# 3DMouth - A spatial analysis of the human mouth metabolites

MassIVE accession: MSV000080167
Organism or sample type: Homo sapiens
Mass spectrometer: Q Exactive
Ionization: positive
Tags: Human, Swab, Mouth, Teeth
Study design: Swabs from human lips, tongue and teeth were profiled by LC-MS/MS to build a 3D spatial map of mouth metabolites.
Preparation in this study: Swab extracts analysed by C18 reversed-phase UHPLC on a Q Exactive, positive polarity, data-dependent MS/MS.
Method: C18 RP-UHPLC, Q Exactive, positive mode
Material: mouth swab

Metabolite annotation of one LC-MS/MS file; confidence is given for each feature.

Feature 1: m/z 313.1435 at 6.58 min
91.055 ... 999 "C7H7+"
92.058 ... 96
149.023 ... 456 "C8H5O3+ (loss of C11H16O)"
150.029 ... 43
268.300 ... 57
Annotation: [M+H]+ of C19H20O4: Benzyl butyl phthalate, CCCCOC(=O)c1ccccc1C(=O)OCc1ccccc1, or an isomer much like it. Likely class: Benzene and substituted derivatives.
Structure candidates for C19H20O4 [M+H]+, most likely first: Benzyl butyl phthalate, CCCCOC(=O)c1ccccc1C(=O)OCc1ccccc1: 0.96; something else: 0.04

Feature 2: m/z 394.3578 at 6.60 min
85.103 ... 174 "C6H13+"
89.060 ... 999
90.064 ... 64
133.086 ... 436
149.025 ... 184
150.028 ... 129
151.030 ... 70
177.113 ... 110
195.123 ... 212 "C8H19O5+ (loss of C13H29N)"
227.200 ... 225
239.151 ... 60
349.202 ... 43
349.239 ... 54
349.299 ... 193 "C19H41O5+ (loss of C2H7N)"
Annotation: Ion C21H48NO5+, likely [M+NH4]+ of C21H44O5; structure open. Likely class: Organooxygen compounds.
Structure candidates for C21H44O5 [M+NH4]+, most likely first: 2-[2-[2-(2-tridecoxyethoxy)ethoxy]ethoxy]ethanol, CCCCCCCCCCCCCOCCOCCOCCOCCO: 0.49; something else: 0.51

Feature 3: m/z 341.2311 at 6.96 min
89.061 ... 38
95.087 ... 16 "C7H11+"
103.077 ... 36 "C5H11O2+"
105.035 ... 8 "C7H5O+"
123.093 ... 12
133.087 ... 9
147.102 ... 8 "C7H15O3+ (loss of C10H19NaO2)"
163.076 ... 14
262.060 ... 8
301.146 ... 34
341.229 ... 999 "precursor"
Annotation: Ion C17H34NaO5+, likely [M+Na]+ of C17H34O5; structure open. Likely class: Carboxylic acids and derivatives. This ion alone may not settle the call.
